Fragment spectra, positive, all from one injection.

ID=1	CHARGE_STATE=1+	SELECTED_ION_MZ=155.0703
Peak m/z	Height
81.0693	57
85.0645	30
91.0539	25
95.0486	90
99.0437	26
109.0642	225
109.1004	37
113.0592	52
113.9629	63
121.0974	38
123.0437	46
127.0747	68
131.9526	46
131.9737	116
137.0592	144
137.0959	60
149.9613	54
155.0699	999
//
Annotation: The ion is C8H11O3+. Retention time: 902 s.
Peaks:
- 81.0693: C6H9+ (C2H2O3 lost)
- 85.0645: C5H9O+ (C3H2O2 lost)
- 91.0539: C7H7+ (CH2O2 + H2O lost)
- 95.0486: C6H7O+ (C2H4O2 lost)
- 99.0437: C5H7O2+ (C3H4O lost)
- 109.0642: C7H9O+ (CH2O2 lost)
- 113.0592: C6H9O2+ (C2H2O lost)
- 123.0437: C7H7O2+ (CH4O lost)
- 127.0747: C7H11O2+ (CO lost)
- 137.0592: C8H9O2+ (H2O lost)
- 155.0699: C8H11O3+ precursor

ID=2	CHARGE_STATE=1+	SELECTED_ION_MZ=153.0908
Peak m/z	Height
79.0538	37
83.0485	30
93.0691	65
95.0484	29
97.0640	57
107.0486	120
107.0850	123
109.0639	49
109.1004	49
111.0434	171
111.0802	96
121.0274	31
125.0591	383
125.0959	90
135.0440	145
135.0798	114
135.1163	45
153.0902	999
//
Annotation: The ion is C9H13O2+. Retention time: 955 s.
Peaks:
- 79.0538: C6H7+ (C3H6O2 lost)
- 83.0485: C5H7O+ (C4H6O lost)
- 93.0691: C7H9+ (C2H4O2 lost)
- 95.0484: C6H7O+ (C3H6O lost)
- 97.0640: C6H9O+ (C3H4O lost)
- 107.0486: C7H7O+ (C2H6O lost)
- 107.0850: C8H11+ (CH2O2 lost)
- 109.0639: C7H9O+ (C2H4O lost)
- 109.1004: C8H13+ (CO2 lost)
- 111.0434: C6H7O2+ (C3H6 lost)
- 111.0802: C7H11O+ (C2H2O lost)
- 125.0591: C7H9O2+ (C2H4 lost)
- 125.0959: C8H13O+ (CO lost)
- 135.0798: C9H11O+ (H2O lost)
- 153.0902: C9H13O2+ precursor

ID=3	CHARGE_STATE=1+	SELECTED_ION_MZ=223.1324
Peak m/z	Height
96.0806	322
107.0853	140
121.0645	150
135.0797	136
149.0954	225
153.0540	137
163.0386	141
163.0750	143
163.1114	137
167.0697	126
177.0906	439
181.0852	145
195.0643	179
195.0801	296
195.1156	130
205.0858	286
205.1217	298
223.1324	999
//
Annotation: The ion is C13H19O3+. Retention time: 954 s.
Peaks:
- 107.0853: C8H11+ (C5H8O3 lost)
- 121.0645: C8H9O+ (C5H10O2 lost)
- 135.0797: C9H11O+ (C4H8O2 lost)
- 149.0954: C10H13O+ (C3H6O2 lost)
- 153.0540: C8H9O3+ (C5H10 lost)
- 163.0750: C10H11O2+ (C3H8O lost)
- 163.1114: C11H15O+ (C2H4O2 lost)
- 167.0697: C9H11O3+ (C4H8 lost)
- 177.0906: C11H13O2+ (C2H6O lost)
- 181.0852: C10H13O3+ (C3H6 lost)
- 205.1217: C13H17O2+ (H2O lost)
- 223.1324: C13H19O3+ precursor

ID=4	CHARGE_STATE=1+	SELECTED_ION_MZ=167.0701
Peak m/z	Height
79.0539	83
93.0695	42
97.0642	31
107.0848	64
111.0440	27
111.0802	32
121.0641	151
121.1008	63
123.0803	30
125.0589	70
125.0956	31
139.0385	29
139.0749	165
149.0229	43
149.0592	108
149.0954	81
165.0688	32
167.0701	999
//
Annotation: The ion is C9H11O3+. Retention time: 959 s.
Peaks:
- 79.0539: C6H7+ (C3H4O3 lost)
- 93.0695: C7H9+ (C2H2O3 lost)
- 97.0642: C6H9O+ (C3H2O2 lost)
- 111.0440: C6H7O2+ (C3H4O lost)
- 111.0802: C7H11O+ (C2O2 lost)
- 121.0641: C8H9O+ (CH2O2 lost)
- 123.0803: C8H11O+ (CO2 lost)
- 125.0589: C7H9O2+ (C2H2O lost)
- 139.0385: C7H7O3+ (C2H4 lost)
- 139.0749: C8H11O2+ (CO lost)
- 149.0592: C9H9O2+ (H2O lost)
- 167.0701: C9H11O3+ precursor

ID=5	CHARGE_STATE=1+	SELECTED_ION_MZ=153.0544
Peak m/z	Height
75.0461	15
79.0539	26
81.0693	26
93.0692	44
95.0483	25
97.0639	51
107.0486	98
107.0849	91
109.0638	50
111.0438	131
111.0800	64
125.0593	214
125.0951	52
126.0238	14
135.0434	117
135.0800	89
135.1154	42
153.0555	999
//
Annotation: The ion is C8H9O3+. Retention time: 953 s.
Peaks:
- 79.0539: C6H7+ (C2H2O3 lost)
- 81.0693: C6H9+ (C2O3 lost)
- 95.0483: C6H7O+ (C2H2O2 lost)
- 97.0639: C6H9O+ (C2O2 lost)
- 107.0486: C7H7O+ (CH2O2 lost)
- 109.0638: C7H9O+ (CO2 lost)
- 111.0438: C6H7O2+ (C2H2O lost)
- 125.0593: C7H9O2+ (CO lost)
- 135.0434: C8H7O2+ (H2O lost)
- 153.0555: C8H9O3+ precursor

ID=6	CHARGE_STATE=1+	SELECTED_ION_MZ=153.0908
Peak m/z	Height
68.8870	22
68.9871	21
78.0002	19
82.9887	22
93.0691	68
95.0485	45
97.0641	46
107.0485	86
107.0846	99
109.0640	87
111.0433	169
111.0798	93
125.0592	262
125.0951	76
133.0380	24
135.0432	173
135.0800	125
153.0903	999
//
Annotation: The ion is C9H13O2+. Retention time: 911 s.
Peaks:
- 93.0691: C7H9+ (C2H4O2 lost)
- 95.0485: C6H7O+ (C3H6O lost)
- 97.0641: C6H9O+ (C3H4O lost)
- 107.0485: C7H7O+ (C2H6O lost)
- 107.0846: C8H11+ (CH2O2 lost)
- 109.0640: C7H9O+ (C2H4O lost)
- 111.0433: C6H7O2+ (C3H6 lost)
- 111.0798: C7H11O+ (C2H2O lost)
- 125.0592: C7H9O2+ (C2H4 lost)
- 125.0951: C8H13O+ (CO lost)
- 135.0800: C9H11O+ (H2O lost)
- 153.0903: C9H13O2+ precursor

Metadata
Source given for the study: environmental samples
Mass spectrometer: LTQ Orbitrap Elite
Study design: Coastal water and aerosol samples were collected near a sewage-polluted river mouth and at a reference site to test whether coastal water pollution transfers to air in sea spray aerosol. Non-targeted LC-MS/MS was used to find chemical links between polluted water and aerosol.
This injection: material: sea spray aerosol on filter
Dataset: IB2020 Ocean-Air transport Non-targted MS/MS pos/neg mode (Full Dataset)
